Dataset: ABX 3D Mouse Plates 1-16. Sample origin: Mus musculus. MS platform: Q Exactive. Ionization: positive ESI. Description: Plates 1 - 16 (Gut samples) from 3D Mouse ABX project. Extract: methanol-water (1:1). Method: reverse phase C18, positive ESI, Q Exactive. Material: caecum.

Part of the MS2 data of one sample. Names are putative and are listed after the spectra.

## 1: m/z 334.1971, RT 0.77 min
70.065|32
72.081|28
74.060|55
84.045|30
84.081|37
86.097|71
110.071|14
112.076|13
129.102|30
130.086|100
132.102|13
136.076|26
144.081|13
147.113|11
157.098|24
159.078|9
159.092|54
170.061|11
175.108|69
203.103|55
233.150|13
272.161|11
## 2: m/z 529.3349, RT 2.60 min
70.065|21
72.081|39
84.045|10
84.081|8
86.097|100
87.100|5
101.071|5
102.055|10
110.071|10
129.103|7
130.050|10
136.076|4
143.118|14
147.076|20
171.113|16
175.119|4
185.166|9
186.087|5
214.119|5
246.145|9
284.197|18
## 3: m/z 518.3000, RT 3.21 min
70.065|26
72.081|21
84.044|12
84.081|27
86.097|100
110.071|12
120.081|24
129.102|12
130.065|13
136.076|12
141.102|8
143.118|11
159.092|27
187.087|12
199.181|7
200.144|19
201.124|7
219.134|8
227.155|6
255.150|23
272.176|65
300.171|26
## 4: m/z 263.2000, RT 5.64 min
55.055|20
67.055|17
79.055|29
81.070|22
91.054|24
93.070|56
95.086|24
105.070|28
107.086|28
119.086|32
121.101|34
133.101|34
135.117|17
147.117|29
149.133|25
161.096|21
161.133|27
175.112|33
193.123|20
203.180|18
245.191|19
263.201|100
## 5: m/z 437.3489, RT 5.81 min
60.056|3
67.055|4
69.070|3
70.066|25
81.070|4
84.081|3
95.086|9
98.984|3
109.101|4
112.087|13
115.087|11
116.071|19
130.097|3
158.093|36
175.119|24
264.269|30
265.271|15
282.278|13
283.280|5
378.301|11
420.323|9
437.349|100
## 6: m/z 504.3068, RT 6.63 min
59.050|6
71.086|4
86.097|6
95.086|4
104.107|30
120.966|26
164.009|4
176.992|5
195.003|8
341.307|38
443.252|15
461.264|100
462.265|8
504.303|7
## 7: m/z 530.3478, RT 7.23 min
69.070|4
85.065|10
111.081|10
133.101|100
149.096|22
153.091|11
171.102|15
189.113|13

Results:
1 (334.1971): Composition C14H28N3O6+; not identified further.
Peaks:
  272.161 C12H22N3O4+
  233.150 C10H21N2O4+
  203.103 C8H15N2O4+
  175.108 C7H15N2O3+
  170.061 C11H8NO+
  159.092 C10H11N2+
  157.098 C7H13N2O2+
  147.113 C6H15N2O2+
  144.081 C10H10N+
  136.076 C8H10NO+
  132.102 C6H14NO2+
  130.086 C6H12NO2+
  129.102 C6H13N2O+
  112.076 C6H10NO+
  110.071 C5H8N3+
  86.097 C5H12N+
  84.081 C5H10N+
  84.045 C4H6NO+
  74.060 C3H8NO+
  72.081 C4H10N+
  70.065 C4H8N+
2 (529.3349): Composition C24H45N6O7+; not identified further. Class: Carboxylic acids and derivatives.
Peaks:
  284.197 C14H26N3O3+
  246.145 C10H20N3O4+
  214.119 C9H16N3O3+
  186.087 C7H12N3O3+
  185.166 C10H21N2O+
  175.119 C6H15N4O2+
  171.113 C8H15N2O2+
  147.076 C5H11N2O3+
  143.118 C7H15N2O+
  136.076 C8H10NO+
  130.050 C5H8NO3+
  129.103 C6H13N2O+
  110.071 C5H8N3+
  102.055 C4H8NO2+
  101.071 C4H9N2O+
  86.097 C5H12N+
  84.081 C5H10N+
  84.045 C4H6NO+
  72.081 C4H10N+
  70.065 C4H8N+
3 (518.3000): Ion C26H40N5O6+, likely [M+H]+ of C26H39N5O6; structure open. Class: Polypeptides.
Peaks:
  300.171 C17H22N3O2+
  272.176 C16H22N3O+
  255.150 C16H19N2O+
  227.155 C15H19N2+
  219.134 C9H19N2O4+
  201.124 C9H17N2O3+
  200.144 C14H18N+
  199.181 C11H23N2O+
  187.087 C11H11N2O+
  159.092 C10H11N2+
  143.118 C7H15N2O+
  141.102 C7H13N2O+
  136.076 C8H10NO+
  130.065 C9H8N+
  129.102 C6H13N2O+
  120.081 C8H10N+
  110.071 C5H8N3+
  86.097 C5H12N+
  84.081 C5H10N+
  84.044 C4H6NO+
  72.081 C4H10N+
  70.065 C4H8N+
4 (263.2000): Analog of FA 20:4; mass difference -42.0470, -C3H6. So [M+H]+ of C17H26O2. Reads as C3H6 fewer (shorter chain). The link is tentative.
Peaks:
  263.201 C17H27O2+ (precursor)
  245.191 C17H25O+
  203.180 C15H23+
  193.123 C12H17O2+
  175.112 C12H15O+
  161.133 C12H17+
  161.096 C11H13O+
  149.133 C11H17+
  147.117 C11H15+
  135.117 C10H15+
  133.101 C10H13+
  121.101 C9H13+
  119.086 C9H11+
  107.086 C8H11+
  105.070 C8H9+
  95.086 C7H11+
  93.070 C7H9+
  91.054 C7H7+
  81.070 C6H9+
  79.055 C6H7+
  67.055 C5H7+
  55.055 C4H7+
5 (437.3489): [M+H]+ of C24H44N4O3. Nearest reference: FA 18:2 amide of arginine; the fit is partial. Belongs to N-acyl amide.
Peaks:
  437.349 C24H45N4O3+ (precursor)
  420.323 C24H42N3O3+
  378.301 C23H40NO3+
  175.119 C6H15N4O2+
  158.093 C6H12N3O2+
  130.097 C5H12N3O+
  116.071 C5H10NO2+
  115.087 C5H11N2O+
  112.087 C5H10N3+
  109.101 C8H13+
  95.086 C7H11+
  81.070 C6H9+
  70.066 C4H8N+
  69.070 C5H9+
  67.055 C5H7+
6 (504.3068): Ion formula probably C23H48NNaO7P+. This ion alone may not settle the call.
Peaks:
  504.303 C23H48NNaO7P+ (precursor)
  461.264 C21H43NaO7P+
  443.252 C21H41NaO6P+
  195.003 C3H9NaO6P+
  176.992 C3H7NaO5P+
  164.009 C2H8NNaO4P+
  104.107 C5H14NO+
  95.086 C7H11+
  86.097 C5H12N+
  71.086 C5H11+
  59.050 C3H7O+
7 (530.3478): Composition C31H48NO6+; not identified further. Class: Benzene and substituted derivatives.
Peaks:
  189.113 C9H17O4+
  171.102 C9H15O3+
  153.091 C9H13O2+
  149.096 C10H13O+
  133.101 C10H13+
  111.081 C7H11O+
  85.065 C5H9O+
  69.070 C5H9+
